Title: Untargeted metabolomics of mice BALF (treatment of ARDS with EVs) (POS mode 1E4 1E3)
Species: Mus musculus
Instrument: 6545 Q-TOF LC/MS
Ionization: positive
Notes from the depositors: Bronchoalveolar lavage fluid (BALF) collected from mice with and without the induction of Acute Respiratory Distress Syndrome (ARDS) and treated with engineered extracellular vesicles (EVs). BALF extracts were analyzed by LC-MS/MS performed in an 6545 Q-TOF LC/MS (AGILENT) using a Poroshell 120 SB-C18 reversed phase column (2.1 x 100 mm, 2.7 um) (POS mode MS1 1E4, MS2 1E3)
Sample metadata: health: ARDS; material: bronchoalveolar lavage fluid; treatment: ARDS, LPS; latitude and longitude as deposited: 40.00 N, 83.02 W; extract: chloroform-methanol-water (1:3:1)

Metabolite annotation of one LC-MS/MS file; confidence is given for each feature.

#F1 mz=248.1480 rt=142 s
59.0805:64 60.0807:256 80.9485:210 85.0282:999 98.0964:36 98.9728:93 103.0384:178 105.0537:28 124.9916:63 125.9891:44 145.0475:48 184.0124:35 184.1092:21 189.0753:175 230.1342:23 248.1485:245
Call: acylcarnitine; CAR 4:0;O; C11H21NO5; [M+H]+.
Peak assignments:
- 248.1485 C11H22NO5+ (precursor)
- 189.0753 C8H13O5+ loss of C3H9N
- 145.0475 C6H9O4+
- 103.0384 C4H7O3+
- 85.0282 C4H5O2+
- 60.0807 C3H10N+

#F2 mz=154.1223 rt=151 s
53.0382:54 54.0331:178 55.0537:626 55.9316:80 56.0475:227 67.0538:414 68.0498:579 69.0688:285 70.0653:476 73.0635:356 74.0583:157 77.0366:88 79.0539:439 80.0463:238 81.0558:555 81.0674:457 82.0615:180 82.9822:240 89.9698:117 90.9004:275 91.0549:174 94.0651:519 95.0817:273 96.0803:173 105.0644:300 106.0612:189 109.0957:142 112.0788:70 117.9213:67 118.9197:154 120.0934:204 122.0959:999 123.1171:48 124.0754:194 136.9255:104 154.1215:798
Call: Ion formula C9H16NO+; adduct and structure open.
Candidates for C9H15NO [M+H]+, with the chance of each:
- Pseudopelletierine, CN1C2CCCC1CC(=O)C2: 0.34
- supinidine methyl ether, COCC1=CCN2CCCC12: 0.07
- not listed: 0.59
Peak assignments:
- 154.1215 C9H16NO+ (precursor)
- 124.0754 C7H10NO+ loss of C2H6
- 122.0959 C8H12N+ loss of CH4O
- 96.0803 C6H10N+ loss of C3H6O
- 94.0651 C6H8N+ loss of C3H8O
- 91.0549 C7H7+ loss of C2H9NO
- 79.0539 C6H7+ loss of C3H9NO
- 77.0366 C6H5+ loss of C3H11NO
- 74.0583 C3H8NO+ loss of C6H8
- 73.0635 C4H9O+ loss of C5H7N
- 70.0653 C4H8N+ loss of C5H8O
- 69.0688 C5H9+ loss of C4H7NO
- 68.0498 C4H6N+ loss of C5H10O
- 67.0538 C5H7+ loss of C4H9NO
- 56.0475 C3H6N+ loss of C6H10O
- 55.0537 C4H7+ loss of C5H9NO
- 54.0331 C3H4N+
- 53.0382 C4H5+

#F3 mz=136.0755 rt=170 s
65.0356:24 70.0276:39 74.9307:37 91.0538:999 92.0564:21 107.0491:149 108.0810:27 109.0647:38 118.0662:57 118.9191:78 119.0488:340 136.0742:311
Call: Ion formula C8H10NO+; adduct and structure open. May be an in-source fragment.
Peak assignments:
- 136.0742 C8H10NO+ (precursor)
- 119.0488 C8H7O+ loss of NH3
- 118.0662 C8H8N+ loss of H2O
- 107.0491 C7H7O+ loss of CH3N
- 91.0538 C7H7+ loss of CH3NO

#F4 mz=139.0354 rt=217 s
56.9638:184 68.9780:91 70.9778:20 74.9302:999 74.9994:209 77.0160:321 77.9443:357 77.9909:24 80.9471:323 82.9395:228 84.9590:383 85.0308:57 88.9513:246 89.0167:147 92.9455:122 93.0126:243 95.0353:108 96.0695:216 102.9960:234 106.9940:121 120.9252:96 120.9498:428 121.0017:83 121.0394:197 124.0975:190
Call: Not annotated.

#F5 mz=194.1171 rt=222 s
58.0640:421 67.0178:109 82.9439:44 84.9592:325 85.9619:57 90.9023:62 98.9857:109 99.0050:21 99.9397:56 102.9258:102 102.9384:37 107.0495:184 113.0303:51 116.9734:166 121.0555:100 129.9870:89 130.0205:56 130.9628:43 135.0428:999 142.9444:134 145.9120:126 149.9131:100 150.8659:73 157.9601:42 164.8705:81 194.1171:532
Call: C11H16NO2+; most likely C11H15NO2 as [M+H]+. No structure assigned.
Candidates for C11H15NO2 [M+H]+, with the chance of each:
- Butyl 4-aminobenzoate, CCCCOC(=O)c1ccc(N)cc1: 0.08
- CNC(C)Cc1cccc(C(=O)O)c1 (in silico): 0.04
- not listed: 0.88
Peak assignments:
- 194.1171 C11H16NO2+ (precursor)
- 135.0428 C8H7O2+ loss of C3H9N
- 107.0495 C7H7O+ loss of C4H9NO
- 67.0178 C4H3O+
- 58.0640 C3H8N+

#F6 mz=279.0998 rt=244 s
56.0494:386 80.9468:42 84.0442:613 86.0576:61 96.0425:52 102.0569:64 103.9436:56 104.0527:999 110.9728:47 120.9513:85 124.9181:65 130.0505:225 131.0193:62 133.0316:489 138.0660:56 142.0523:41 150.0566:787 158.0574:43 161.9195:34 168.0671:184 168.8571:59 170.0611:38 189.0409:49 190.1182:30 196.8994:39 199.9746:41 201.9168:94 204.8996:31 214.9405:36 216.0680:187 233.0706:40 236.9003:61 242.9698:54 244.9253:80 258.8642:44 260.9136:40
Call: [M+H]+ of C10H18N2O5S. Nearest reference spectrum gamma-Glutamylmethionine, CSCCC(NC(=O)CCC(N)C(=O)O)C(=O)O; the fit is partial, so an isomer is as likely.
Peak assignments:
- 216.0680 C9H14NO3S+ loss of CH5NO2
- 170.0611 C8H12NOS+
- 168.0671 C5H14NO3S+
- 150.0566 C5H12NO2S+
- 133.0316 C5H9O2S+
- 130.0505 C5H8NO3+
- 104.0527 C4H10NS+
- 84.0442 C4H6NO+
- 56.0494 C3H6N+

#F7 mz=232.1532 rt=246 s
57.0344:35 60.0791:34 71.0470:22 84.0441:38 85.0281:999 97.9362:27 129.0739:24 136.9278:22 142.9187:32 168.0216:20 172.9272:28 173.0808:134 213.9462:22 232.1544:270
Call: [M]+ of CAR 4:0, C11H22NO4; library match, given at the level the spectrum supports.
Peak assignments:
- 232.1544 C11H22NO4+ (precursor)
- 173.0808 C8H13O4+ loss of C3H9N
- 85.0281 C4H5O2+
- 60.0791 C3H10N+
- 57.0344 C3H5O+

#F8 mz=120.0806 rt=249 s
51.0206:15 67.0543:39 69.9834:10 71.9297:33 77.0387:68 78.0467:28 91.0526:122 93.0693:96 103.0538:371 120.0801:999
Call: Ion formula C8H10N+; adduct and structure open.
Peak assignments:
- 120.0801 C8H10N+ (precursor)
- 103.0538 C8H7+ loss of NH3
- 93.0693 C7H9+ loss of HCN
- 91.0526 C7H7+ loss of CH3N
- 77.0387 C6H5+ loss of C2H5N
- 67.0543 C5H7+ loss of C3H3N

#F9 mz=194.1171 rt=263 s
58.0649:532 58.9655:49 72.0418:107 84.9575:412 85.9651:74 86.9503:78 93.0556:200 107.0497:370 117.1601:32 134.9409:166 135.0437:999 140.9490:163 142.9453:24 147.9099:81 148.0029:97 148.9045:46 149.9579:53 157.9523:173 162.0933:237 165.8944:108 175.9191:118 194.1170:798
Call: C11H16NO2+; most likely C11H15NO2 as [M+H]+. No structure assigned.
Peak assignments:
- 194.1170 C11H16NO2+ (precursor)
- 135.0437 C8H7O2+ loss of C3H9N
- 107.0497 C7H7O+ loss of C4H9NO
- 58.0649 C3H8N+

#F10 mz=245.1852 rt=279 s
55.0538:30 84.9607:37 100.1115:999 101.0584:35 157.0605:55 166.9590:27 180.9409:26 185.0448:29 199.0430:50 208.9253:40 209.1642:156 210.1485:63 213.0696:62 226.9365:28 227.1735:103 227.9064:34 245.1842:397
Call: C12H25N2O3+; most likely C12H24N2O3 as [M+H]+. No structure assigned.
Candidates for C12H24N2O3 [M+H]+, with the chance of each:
- 6-(6-aminohexylamino)-6-oxohexanoic acid, NCCCCCCNC(=O)CCCCC(=O)O (in silico): 0.22
- not listed: 0.78
Peak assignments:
- 245.1842 C12H25N2O3+ (precursor)
- 227.1735 C12H23N2O2+ loss of H2O
- 210.1485 C12H20NO2+ loss of H2O + NH3
- 209.1642 C12H21N2O+ loss of 2 H2O
- 100.1115 C6H14N+

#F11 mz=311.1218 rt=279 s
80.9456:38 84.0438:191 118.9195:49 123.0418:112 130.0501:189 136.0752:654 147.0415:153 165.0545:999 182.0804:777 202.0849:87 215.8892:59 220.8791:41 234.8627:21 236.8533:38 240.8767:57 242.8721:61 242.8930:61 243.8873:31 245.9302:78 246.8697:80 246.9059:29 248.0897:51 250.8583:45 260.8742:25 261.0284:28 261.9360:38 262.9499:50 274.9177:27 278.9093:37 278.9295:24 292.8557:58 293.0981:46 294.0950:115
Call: C14H18N2O6, [M+H]+: Glutamyltyrosine or an isomer (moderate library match). NC(CCC(O)=NC(Cc1ccc(O)cc1)C(=O)O)C(=O)O.
Peak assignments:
- 294.0950 C14H16NO6+ loss of NH3
- 248.0897 C13H14NO4+ loss of CH5NO2
- 202.0849 C12H12NO2+
- 182.0804 C9H12NO3+
- 165.0545 C9H9O3+
- 136.0752 C8H10NO+
- 130.0501 C5H8NO3+
- 123.0418 C7H7O2+
- 84.0438 C4H6NO+

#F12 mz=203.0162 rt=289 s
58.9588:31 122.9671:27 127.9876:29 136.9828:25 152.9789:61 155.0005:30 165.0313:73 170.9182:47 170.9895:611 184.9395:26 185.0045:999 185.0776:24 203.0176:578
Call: C5H8NaO7+; most likely C5H8O7 as [M+Na]+. No structure assigned.
Candidates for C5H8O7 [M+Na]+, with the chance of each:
- COC(O)(C(=O)O)C(O)C(=O)O (in silico): 0.13
- COC(=O)C(O)C(O)(O)C(=O)O (in silico): 0.06
- not listed: 0.81
Peak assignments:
- 203.0176 C5H8NaO7+ (precursor)
- 185.0045 C5H6NaO6+ loss of H2O
- 170.9895 C4H4NaO6+ loss of CH4O

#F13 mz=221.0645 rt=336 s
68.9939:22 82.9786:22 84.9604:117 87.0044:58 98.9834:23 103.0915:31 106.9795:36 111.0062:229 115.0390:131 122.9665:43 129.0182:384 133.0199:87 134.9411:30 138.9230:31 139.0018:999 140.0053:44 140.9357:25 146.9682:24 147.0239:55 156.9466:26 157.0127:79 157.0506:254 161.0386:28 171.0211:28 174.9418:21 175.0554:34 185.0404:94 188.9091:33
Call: C8H13O7+; most likely C8H12O7 as [M+H]+. No structure assigned. Class: Carboxylic acids and derivatives.
Candidates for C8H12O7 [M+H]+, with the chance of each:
- 2-(2-ethoxy-2-oxoethyl)-2-hydroxybutanedioic acid, CCOC(=O)CC(O)(CC(=O)O)C(=O)O: 0.40
- Citronensauredimethylester, COC(=O)CC(O)(CC(=O)OC)C(=O)O: 0.04
- 3-ethoxycarbonyl-3-hydroxypentanedioic acid, CCOC(=O)C(O)(CC(=O)O)CC(=O)O: 0.03
- not listed: 0.53
Peak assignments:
- 157.0506 C7H9O4+ loss of CH2O2 + H2O
- 157.0127 C6H5O5+ loss of C2H8O2
- 129.0182 C5H5O4+ loss of C3H8O3
- 115.0390 C5H7O3+
- 111.0062 C5H3O3+

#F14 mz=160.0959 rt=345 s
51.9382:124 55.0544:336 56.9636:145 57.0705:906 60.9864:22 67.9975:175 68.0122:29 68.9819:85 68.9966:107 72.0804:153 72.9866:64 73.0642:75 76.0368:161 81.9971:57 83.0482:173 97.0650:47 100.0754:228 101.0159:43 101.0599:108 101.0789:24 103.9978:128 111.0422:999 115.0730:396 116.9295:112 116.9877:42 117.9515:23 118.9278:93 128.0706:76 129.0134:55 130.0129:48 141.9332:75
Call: Ion formula C7H14NO3+; adduct and structure open.
Peak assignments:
- 128.0706 C6H10NO2+ loss of CH4O
- 111.0422 C6H7O2+ loss of CH7NO
- 101.0599 C5H9O2+ loss of C2H5NO
- 100.0754 C5H10NO+ loss of C2H4O2
- 97.0650 C6H9O+ loss of CH5NO2
- 83.0482 C5H7O+ loss of C2H7NO2
- 73.0642 C4H9O+ loss of C3H5NO2
- 72.0804 C4H10N+ loss of C3H4O3
- 68.9966 C3HO2+ loss of C4H13NO
- 57.0705 C4H9+
- 55.0544 C4H7+

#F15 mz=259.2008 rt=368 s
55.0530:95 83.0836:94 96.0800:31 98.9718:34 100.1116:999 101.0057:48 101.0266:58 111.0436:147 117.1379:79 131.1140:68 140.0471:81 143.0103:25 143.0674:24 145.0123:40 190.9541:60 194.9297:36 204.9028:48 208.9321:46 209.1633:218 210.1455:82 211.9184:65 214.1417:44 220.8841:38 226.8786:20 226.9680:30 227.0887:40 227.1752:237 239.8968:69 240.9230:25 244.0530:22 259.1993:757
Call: C13H27N2O3+; most likely C13H26N2O3 as [M+H]+. No structure assigned. Class: Fatty Acyls.
Candidates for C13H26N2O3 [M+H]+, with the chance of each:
- 7-(6-aminohexylamino)-7-oxoheptanoic acid, NCCCCCCNC(=O)CCCCCC(=O)O: 0.47
- methyl 6-(6-aminohexylamino)-6-oxohexanoate, COC(=O)CCCCC(=O)NCCCCCCN: 0.10
- not listed: 0.43
Peak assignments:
- 259.1993 C13H27N2O3+ (precursor)
- 227.1752 C12H23N2O2+ loss of CH4O
- 214.1417 C11H20NO3+ loss of C2H7N
- 209.1633 C12H21N2O+ loss of CH6O2
- 117.1379 C6H17N2+
- 111.0436 C6H7O2+
- 100.1116 C6H14N+
- 83.0836 C6H11+
- 55.0530 C4H7+

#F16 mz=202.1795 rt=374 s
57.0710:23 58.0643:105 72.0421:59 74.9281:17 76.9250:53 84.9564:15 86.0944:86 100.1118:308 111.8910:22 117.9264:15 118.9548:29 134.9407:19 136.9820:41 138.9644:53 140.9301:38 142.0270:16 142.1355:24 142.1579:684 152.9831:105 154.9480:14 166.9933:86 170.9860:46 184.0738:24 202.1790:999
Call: C11H24NO2+; most likely C11H23NO2 as [M+H]+. No structure assigned. Class: Carboxylic acids and derivatives.
Peak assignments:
- 202.1790 C11H24NO2+ (precursor)
- 142.1579 C9H20N+ loss of C2H4O2
- 100.1118 C6H14N+
- 86.0944 C5H12N+
- 58.0643 C3H8N+

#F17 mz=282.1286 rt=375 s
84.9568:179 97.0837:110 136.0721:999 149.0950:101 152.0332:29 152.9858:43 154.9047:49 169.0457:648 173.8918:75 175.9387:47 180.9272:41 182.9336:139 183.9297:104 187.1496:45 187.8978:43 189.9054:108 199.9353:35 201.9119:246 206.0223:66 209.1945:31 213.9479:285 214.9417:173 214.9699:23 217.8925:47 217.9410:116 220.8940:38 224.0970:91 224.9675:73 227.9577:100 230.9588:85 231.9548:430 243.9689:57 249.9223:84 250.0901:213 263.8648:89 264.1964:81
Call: Not annotated.

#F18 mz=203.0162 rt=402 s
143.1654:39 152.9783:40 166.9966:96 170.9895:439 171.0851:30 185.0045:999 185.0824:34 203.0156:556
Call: C5H8NaO7+; most likely C5H8O7 as [M+Na]+. No structure assigned.
Candidates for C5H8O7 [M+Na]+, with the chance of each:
- COC(O)(C(=O)O)C(O)C(=O)O (in silico): 0.13
- COC(=O)C(O)C(O)(O)C(=O)O (in silico): 0.06
- not listed: 0.81
Peak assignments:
- 203.0156 C5H8NaO7+ (precursor)
- 185.0045 C5H6NaO6+ loss of H2O
- 170.9895 C4H4NaO6+ loss of CH4O
